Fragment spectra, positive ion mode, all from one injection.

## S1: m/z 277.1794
81.0706 (8, C6H9+), 111.0444 (12, C6H7O2+), 121.1014 (4, C9H13+), 135.1169 (5, C10H15+), 137.0598 (100, C8H9O2+), 147.1169 (6, C11H15+), 161.0961 (5, C11H13O+), 175.1117 (5, C12H15O+), 203.1794 (7, C15H23+ (loss of C2H2O3)), 213.9223 (4), 231.1747 (9, C16H23O+ (loss of CH2O2)), 249.1842 (6), 277.1795 (18, C17H25O3+ (precursor))
ID: The ion is C17H25O3+. (p = 1.00). Eluted at 12.2 min.

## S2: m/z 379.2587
79.0549 (9, C6H7+), 81.0706 (8, C6H9+), 83.0610 (19, C4H7N2+), 84.0450 (30, C4H6NO+), 93.0704 (9, C7H9+), 101.0714 (13, C4H9N2O+), 107.0859 (6, C8H11+), 109.1016 (6, C8H13+), 121.1014 (14, C9H13+), 129.0661 (53, C5H9N2O2+), 130.0501 (100, C5H8NO3+), 135.1170 (9, C10H15+), 147.0764 (50, C5H11N2O3+), 149.1330 (5, C11H17+), 215.1794 (11, C16H23+), 233.1893 (9), 265.1408 (9)
ID: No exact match. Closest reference: FA 16:1 amide of glutamine ([M+H]+ 383.2904), shifted by -4.0313 (-H4). 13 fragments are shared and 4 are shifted. Likely C21H34N2O4, observed as [M+H]+. Suggests four fewer hydrogens (two more double bonds or rings). The scaffold is a hypothesis. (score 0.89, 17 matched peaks). Eluted at 12.2 min.

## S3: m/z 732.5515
57.0706 (8, C4H9+), 67.0549 (7, C5H7+), 69.0705 (8, C5H9+), 71.0862 (12, C5H11+), 81.0706 (12, C6H9+), 83.0862 (12, C6H11+), 85.1017 (4, C6H13+), 95.0862 (17, C7H11+), 97.1017 (8, C7H13+), 109.1016 (12, C8H13+), 123.1170 (5, C9H15+), 125.1326 (4, C9H17+), 135.1173 (4, C10H15+), 184.0734 (11, C5H15NO4P+), 288.2827 (4), 591.5350 (100, C38H71O4+)
ID: The ion is C40H79NO8P+. Class: Glycerophospholipids. (p = 1.00). Eluted at 12.6 min.

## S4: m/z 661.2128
429.1920 (19), 455.1718 (9), 473.1826 (12), 501.1777 (12), 502.2210 (7, C26H28N7O4+), 527.1579 (10), 530.2166 (25), 539.1927 (36), 540.1956 (87), 546.2122 (9, C30H27F3N5O2+), 557.2032 (34), 558.2059 (33, C29H26F2N7O3+), 570.1705 (9), 574.2063 (100), 602.1960 (24, C30H26F2N7O5+ (loss of C2H2FN)), 615.2089 (27, C31H26F3N8O3+ (loss of CH2O2)), 643.2040 (36, C32H26F3N8O4+ (loss of H2O)), 661.2124 (9, C32H28F3N8O5+ (precursor))
ID: Formula only (level 4): C32H27F3N8O5, [M+H]+. Eluted at 12.6 min.

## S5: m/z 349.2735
133.1013 (4, C10H13+), 175.1483 (4, C13H19+), 179.1430 (5), 191.1431 (8, C13H19O+), 303.2682 (19, C21H35O+ (loss of CH2O2)), 331.2630 (100, C22H35O2+ (loss of H2O)), 349.2719 (4, C22H37O3+ (precursor))
ID: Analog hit: Prostaglandin A1 | CCCCCC(O)C=CC1C=CC(=O)C1CCCCCCC(=O)O | [M+H-H2O]+ | delta +30.0470 | +C2H6. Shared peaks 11, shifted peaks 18. That gives C22H37O3+. The formula is firmer than the structure. Eluted at 12.6 min.

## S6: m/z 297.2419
67.0549 (36, C5H7+), 69.0705 (18, C5H9+), 81.0705 (100, C6H9+), 83.0860 (12, C6H11+), 85.0653 (17, C5H9O+), 93.0703 (11, C7H9+), 95.0860 (90, C7H11+), 99.0808 (19, C6H11O+), 107.0860 (13, C8H11+), 109.1016 (52, C8H13+), 121.1011 (11, C9H13+), 123.1170 (27, C9H15+), 135.1169 (15, C10H15+), 137.1324 (13, C10H17+), 243.2108 (18, C18H27+ (loss of 3 H2O)), 261.2211 (19), 279.2317 (70), 297.2418 (14, C18H33O3+ (precursor))
ID: The ion is C18H33O3+. (p = 1.00). Eluted at 12.7 min.

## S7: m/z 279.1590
57.0706 (9, C4H9+), 67.0549 (18, C5H7+), 71.0863 (9, C5H11+), 81.0705 (38, C6H9+), 95.0860 (58, C7H11+), 109.1016 (24, C8H13+), 123.1171 (15, C9H15+), 137.1328 (8, C10H17+), 149.0234 (100, C8H5O3+), 167.0341 (8, C8H7O4+), 183.9125 (9), 184.9121 (10), 213.9227 (32), 214.9223 (53), 231.9330 (8), 232.9333 (18), 236.9386 (10), 237.9395 (17)
ID: The ion is C16H23O4+. (p = 1.00). Eluted at 12.7 min.
Ranked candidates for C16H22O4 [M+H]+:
7% Diisobutyl phthalate, CC(C)COC(=O)c1ccccc1C(=O)OCC(C)C
4% Dibutyl phthalate, CCCCOC(=O)c1ccccc1C(=O)OCCCC
3% Octyl hydrogen phthalate, CCCCCCCCOC(=O)c1ccccc1C(=O)O
86% something else

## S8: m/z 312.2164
60.0452 (12, C2H6NO+), 67.0548 (4, C5H7+), 69.0704 (4, C5H9+), 81.0706 (14, C6H9+), 83.0861 (4, C6H11+), 88.0397 (4, C3H6NO2+), 93.0701 (2, C7H9+), 95.0861 (12, C7H11+), 97.1015 (2, C7H13+), 106.0504 (24, C3H8NO3+), 107.0860 (2, C8H11+), 109.1016 (8, C8H13+), 123.1171 (4, C9H15+), 142.0500 (5), 189.1641 (4, C14H21+), 207.1740 (7), 266.2116 (12), 312.2171 (100, C17H30NO4+ (precursor))
ID: Level 3: related to FA 20:2 amide of serine, with -C6H12 (-84.0939 Da). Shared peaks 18, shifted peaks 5. That gives C17H29NO4 ([M+H]+). The link is tentative. Eluted at 12.8 min.

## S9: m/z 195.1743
57.0706 (17, C4H9+), 139.1118 (100, C9H15O+ (loss of C4H8)), 195.1744 (84, C13H23O+ (precursor))
ID: The ion is C13H23O+. (p = 1.00). Eluted at 12.8 min.

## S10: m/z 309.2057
57.0706 (28, C4H9+), 83.0862 (14, C6H11+), 115.0393 (74, C5H7O3+), 133.1014 (17, C10H13+), 137.0599 (31, C8H9O2+), 165.0546 (40, C9H9O3+), 175.1118 (29, C12H15O+), 179.1068 (31, C11H15O2+), 193.1225 (100, C12H17O2+), 197.0809 (23, C10H13O4+), 221.1173 (66, C13H17O3+ (loss of C5H12O)), 225.1486 (16, C13H21O3+ (loss of C5H8O)), 244.9226 (13), 249.1850 (38, C16H25O2+ (loss of C2H4O2)), 253.1433 (46, C14H21O4+ (loss of C4H8)), 277.1807 (28, C17H25O3+ (loss of CH4O)), 281.2113 (74, C17H29O3+ (loss of CO)), 309.2060 (32, C18H29O4+ (precursor))
ID: The ion is C18H29O4+. (p = 1.00). Eluted at 12.9 min.

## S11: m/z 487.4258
59.0611 (100, C2H7N2+), 165.0910 (48, C10H13O2+), 216.2369 (5), 487.4251 (19, C31H55N2O2+ (precursor))
ID: Level 4: C31H54N2O2 | [M+H]+. Eluted at 13.2 min.

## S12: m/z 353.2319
57.0706 (16, C4H9+), 107.0857 (7, C8H11+), 149.0963 (30, C10H13O+), 161.1326 (6, C12H17+), 191.1063 (15, C12H15O2+), 201.1638 (25, C15H21+), 215.1428 (8), 219.1011 (11), 229.1590 (64), 231.1742 (9, C16H23O+), 233.1169 (7), 247.1694 (50, C16H23O2+), 257.1536 (24, C17H21O2+ (loss of C3H12O3)), 265.1796 (15), 275.1642 (100, C17H23O3+ (loss of C3H10O2)), 293.1748 (69, C17H25O4+ (loss of C3H8O)), 307.2263 (8), 311.1856 (37, C17H27O5+ (loss of C3H6))
ID: Likely formula C20H32O5 ([M+H]+, ion C20H33O5+). (p = 0.95). Eluted at 13.2 min.

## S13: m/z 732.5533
57.0706 (8, C4H9+), 67.0550 (5, C5H7+), 69.0706 (8, C5H9+), 71.0862 (5, C5H11+), 81.0705 (12, C6H9+), 83.0862 (12, C6H11+), 85.1018 (4, C6H13+), 95.0861 (14, C7H11+), 97.1018 (10, C7H13+), 109.1016 (9, C8H13+), 111.1173 (5, C8H15+), 121.1018 (6, C9H13+), 135.1171 (5, C10H15+), 184.0733 (13, C5H15NO4P+), 308.2951 (5, C20H38NO+), 591.5349 (100, C38H71O4+)
ID: The ion is C40H79NO8P+. Class: Glycerophospholipids. (p = 1.00). Eluted at 13.3 min.

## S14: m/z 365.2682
85.0655 (2, C5H9O+), 135.1173 (2, C10H15+), 165.9628 (2), 179.1428 (3, C12H19O+), 218.1687 (3), 298.0086 (2), 347.2581 (11, C22H35O3+ (loss of H2O)), 365.2687 (100, C22H37O4+ (precursor))
ID: The ion is C22H37O4+. (p = 0.95). Eluted at 13.3 min.
Ranked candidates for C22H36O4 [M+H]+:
12% 2,4-dihydroxy-6-pentadecylbenzoic acid, CCCCCCCCCCCCCCCc1cc(O)cc(O)c1C(=O)O
88% something else

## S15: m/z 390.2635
67.0549 (7, C5H7+), 81.0705 (13, C6H9+), 83.0609 (7), 84.0450 (77, C4H6NO+), 95.0860 (11, C7H11+), 102.0554 (68, C4H8NO2+), 109.1015 (7, C8H13+), 121.1014 (12, C9H13+), 123.1170 (7, C9H15+), 130.0501 (100, C5H8NO3+), 135.1170 (9, C10H15+), 149.1324 (7, C11H17+), 243.2107 (8, C18H27+), 261.2212 (41, C18H29O+), 327.2318 (15, C22H31O2+ (loss of CH5NO2)), 344.2585 (11, C22H34NO2+ (loss of CH2O2)), 372.2528 (8), 390.2635 (36, C23H36NO4+ (precursor))
ID: The ion is C23H36NO4+. Class: Carboxylic acids and derivatives. (p = 0.99). Eluted at 13.4 min.

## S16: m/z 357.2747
83.0609 (10, C4H7N2+), 84.0449 (20, C4H6NO+), 101.0714 (8, C4H9N2O+), 129.0661 (40, C5H9N2O2+), 130.0501 (100, C5H8NO3+), 147.0765 (34, C5H11N2O3+), 211.2058 (5, C14H27O+), 228.2324 (10, C14H30NO+)
ID: Putatively Gln-C14:0 (C19H36N2O4, [M+H]+): CCCCCCCCCCCCCC(=O)NC(CCC(N)=O)C(=O)O The spectrum does not place double bonds or branches. Eluted at 13.5 min.

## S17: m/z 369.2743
67.0549 (4, C5H7+), 83.0610 (10, C4H7N2+), 84.0450 (25, C4H6NO+), 101.0713 (12, C4H9N2O+), 109.1017 (5, C8H13+), 121.1014 (11, C9H13+), 129.0662 (37, C5H9N2O2+), 130.0501 (100, C5H8NO3+), 135.1169 (6, C10H15+), 147.0766 (47, C5H11N2O3+), 205.1950 (9, C15H25+), 240.2325 (8, C15H30NO+), 369.2763 (17, C20H37N2O4+ (precursor))
ID: Likely formula C20H36N2O4 ([M+H]+, ion C20H37N2O4+). Class: Carboxylic acids and derivatives. (p = 0.95). Eluted at 13.6 min.

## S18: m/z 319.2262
57.0706 (16, C4H9+), 163.1115 (4, C11H15O+), 177.1274 (8, C12H17O+), 198.9697 (14), 219.1744 (100, C15H23O+), 221.9858 (22), 233.1905 (21, C16H25O+ (loss of C4H6O2)), 235.1692 (23, C15H23O2+ (loss of C5H8O)), 239.9959 (6), 277.1806 (5, C17H25O3+ (loss of C3H6)), 277.2163 (5, C18H29O2+ (loss of C2H2O)), 278.0486 (15), 296.0598 (4), 319.2260 (84, C20H31O3+ (precursor))
ID: The ion is C20H31O3+. (p = 0.98). Eluted at 13.6 min.
Ranked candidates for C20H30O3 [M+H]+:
30% CC(=O)C(Cc1cc(C(C)(C)C)c(O)c(C(C)(C)C)c1)C(C)=O
9% CC(=O)C(C(C)=O)C1(C)C=C(C(C)(C)C)C(=O)C(C(C)(C)C)=C1
6% C=CCOC(=O)CCc1cc(CC(C)C)c(O)c(CC(C)C)c1
6% 6-(3,5-ditert-butyl-4-hydroxyphenyl)hexane-2,4-dione, CC(=O)CC(=O)CCc1cc(C(C)(C)C)c(O)c(C(C)(C)C)c1
49% something else

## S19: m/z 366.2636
60.0451 (27, C2H6NO+), 81.0705 (6, C6H9+), 88.0399 (12, C3H6NO2+), 93.0705 (5, C7H9+), 95.0862 (5, C7H11+), 106.0503 (100, C3H8NO3+), 121.1015 (4, C9H13+), 135.1170 (4, C10H15+), 261.2213 (13, C18H29O+), 366.2637 (10, C21H36NO4+ (precursor))
ID: Likely formula C21H35NO4 ([M+H]+, ion C21H36NO4+). Class: Carboxylic acids and derivatives. (p = 0.99). Eluted at 13.7 min.

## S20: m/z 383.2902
83.0610 (13, C4H7N2+), 84.0451 (24, C4H6NO+), 101.0714 (9, C4H9N2O+), 129.0661 (33, C5H9N2O2+), 130.0501 (100, C5H8NO3+), 147.0765 (41, C5H11N2O3+), 237.2216 (8, C16H29O+), 254.2476 (5), 342.2871 (5), 351.2926 (16), 351.7948 (5), 362.8008 (6)
ID: [M+H]+ of FA 16:1 amide of glutamine, C21H38N2O4. (p = 0.92). Eluted at 13.8 min.

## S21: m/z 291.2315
67.0548 (13, C5H7+), 79.0549 (24, C6H7+), 81.0704 (22, C6H9+), 91.0547 (9, C7H7+), 93.0703 (28, C7H9+), 95.0862 (14, C7H11+), 107.0859 (28, C8H11+), 109.1014 (12, C8H13+), 121.1014 (37, C9H13+), 123.1173 (8, C9H15+), 133.1014 (15, C10H13+), 135.1169 (54, C10H15+), 149.1327 (34, C11H17+), 159.1171 (10, C12H15+), 161.1323 (8, C12H17+), 163.1481 (16, C12H19+), 259.2063 (12, C18H27O+ (loss of CH4O)), 291.2318 (100, C19H31O2+ (precursor))
ID: The ion is C19H31O2+. Class: Fatty Acyls. (p = 1.00). Eluted at 13.9 min.

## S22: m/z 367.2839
69.0706 (6, C5H9+), 71.0862 (6, C5H11+), 81.0706 (5, C6H9+), 95.0863 (6, C7H11+), 99.0809 (10, C6H11O+), 123.0807 (5, C8H11O+), 133.1011 (5, C10H13+), 179.1432 (22, C12H19O+), 193.1600 (5, C13H21O+), 196.1412 (5), 251.2002 (10), 293.2107 (5), 293.2837 (6), 303.2688 (9, C21H35O+ (loss of CH2O2 + H2O)), 321.2792 (10, C21H37O2+ (loss of CH2O2)), 331.2638 (39, C22H35O2+ (loss of 2 H2O)), 349.2513 (6), 349.2738 (100, C22H37O3+ (loss of H2O))
ID: Likely formula C22H38O4 ([M+H]+, ion C22H39O4+). (p = 0.90). Eluted at 14.1 min.

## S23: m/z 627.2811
451.2138 (11), 465.2292 (19), 466.2357 (6, C26H32N3O5+), 477.2301 (8), 492.2526 (7), 495.2751 (6), 503.2079 (5, C30H31O7+), 531.2408 (5), 533.2551 (33), 536.2423 (37, C29H34N3O7+ (loss of C6H5N)), 538.2575 (38, C29H36N3O7+ (loss of C6H3N)), 539.2656 (69, C32H35N4O4+ (loss of C3H4O3)), 563.2285 (7), 565.2809 (18, C34H37N4O4+ (loss of CH2O3)), 591.2606 (18, C35H35N4O5+ (loss of 2 H2O)), 595.2555 (22, C34H35N4O6+ (loss of CH4O)), 609.2708 (62, C35H37N4O6+ (loss of H2O)), 627.2815 (100, C35H39N4O7+ (precursor))
ID: Likely formula C35H38N4O7 ([M+H]+, ion C35H39N4O7+). Class: Tetrapyrroles and derivatives. (p = 0.92). Eluted at 14.3 min.

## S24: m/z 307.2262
57.0341 (7, C3H5O+), 67.0550 (10, C5H7+), 91.0547 (8, C7H7+), 95.0859 (7, C7H11+), 97.1016 (7, C7H13+), 105.0699 (8, C8H9+), 107.0860 (15, C8H11+), 119.0858 (12, C9H11+), 121.1016 (7, C9H13+), 125.0964 (14, C8H13O+), 131.0859 (7, C10H11+), 133.1013 (7, C10H13+), 147.1169 (9, C11H15+), 149.0961 (13, C10H13O+), 169.0836 (7), 219.1747 (100, C15H23O+ (loss of C4H8O2)), 275.2008 (27, C18H27O2+ (loss of CH4O)), 307.2264 (11, C19H31O3+ (precursor))
ID: The ion is C19H31O3+. (p = 1.00). Eluted at 14.3 min.

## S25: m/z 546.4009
57.0706 (13, C4H9+), 71.0862 (31, C5H11+), 85.1016 (17, C6H13+), 89.0603 (62), 106.0503 (28), 121.0651 (20, C8H9O+), 133.0860 (53), 165.0911 (100, C10H13O2+), 177.1121 (18), 203.1068 (12, C13H15O2+), 205.1224 (19, C13H17O2+), 209.1174 (10, C12H17O3+), 215.8705 (14), 247.2060 (23, C17H27O+), 291.2318 (29, C19H31O2+), 403.2325 (18, C20H35O8+), 441.3366 (21), 529.3737 (27, C29H53O8+ (loss of NH3))
ID: Level 4: C29H56NO8+. Eluted at 14.4 min.

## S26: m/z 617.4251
57.0705 (16, C4H9+), 71.0863 (26, C5H11+), 85.1017 (22, C6H13+), 87.0446 (18, C4H7O2+), 89.0603 (100, C4H9O2+), 121.0651 (24, C8H9O+), 131.0707 (6, C6H11O3+), 133.0862 (78, C6H13O3+), 147.0803 (10, C10H11O+), 165.0910 (14, C10H13O2+), 177.1122 (17, C8H17O4+), 247.2054 (34), 291.2320 (42, C19H31O2+), 391.2421 (6), 449.3351 (6), 473.3982 (6), 518.9139 (6), 580.2498 (6)
ID: [M+H]+ of C33H60O10: Nonoxynol-9, CCCCCCCCCc1ccc(OCCOCCOCCOCCOCCOCCOCCOCCOCCO)cc1, or an isomer much like it. Class: Phenol ethers. (p = 0.98). Eluted at 14.5 min.
Ranked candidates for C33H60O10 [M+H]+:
37% Nonoxynol-9, CCCCCCCCCc1ccc(OCCOCCOCCOCCOCCOCCOCCOCCOCCO)cc1
4% CCC(C)CC(C)(CC)c1ccc(OCCOCCOCCOCCOCCOCCOCCOCCOCCO)cc1
59% something else

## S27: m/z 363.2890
89.0602 (12), 123.0807 (4, C8H11O+), 133.0862 (6), 179.1433 (83, C12H19O+), 193.1590 (4, C13H21O+), 195.1231 (10), 345.2793 (5, C23H37O2+ (loss of H2O)), 363.2895 (100, C23H39O3+ (precursor))
ID: Level 4: C23H39O3+. Eluted at 14.5 min.

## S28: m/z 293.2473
57.0707 (8, C4H9+), 67.0550 (17, C5H7+), 69.0342 (10, C4H5O+), 69.0706 (18, C5H9+), 81.0706 (34, C6H9+), 83.0861 (18, C6H11+), 93.0704 (16, C7H9+), 95.0861 (34, C7H11+), 107.0862 (14, C8H11+), 109.1017 (23, C8H13+), 121.1014 (18, C9H13+), 133.1013 (9, C10H13+), 135.1171 (16, C10H15+), 149.1327 (19, C11H17+), 167.1432 (11, C11H19O+), 257.2265 (11, C19H29+ (loss of 2 H2O)), 275.2372 (37, C19H31O+ (loss of H2O)), 293.2478 (100, C19H33O2+ (precursor))
ID: The ion is C19H33O2+. (p = 1.00). Eluted at 14.9 min.

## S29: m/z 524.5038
60.0451 (79, C2H6NO+), 67.0548 (13, C5H7+), 70.0657 (7, C4H8N+), 78.9986 (6), 95.0858 (9, C7H11+), 116.0708 (34, C5H10NO2+), 120.0806 (8, C8H10N+), 187.8193 (6), 215.9953 (23), 270.2789 (68), 280.2636 (57, C18H34NO+), 298.2739 (63, C18H36NO2+), 518.2605 (7), 524.5037 (100, C33H66NO3+ (precursor))
ID: The ion is C33H66NO3+. Class: Sphingolipids. (p = 0.99). Eluted at 15.1 min.

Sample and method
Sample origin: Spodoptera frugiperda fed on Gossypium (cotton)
Acquired on: Q Exactive
Preparation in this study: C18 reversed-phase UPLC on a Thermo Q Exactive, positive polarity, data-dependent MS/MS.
Material: larval midgut content
Method: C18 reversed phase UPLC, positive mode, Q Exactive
Title: Massive Cotton pos gutcontent faeces
Repository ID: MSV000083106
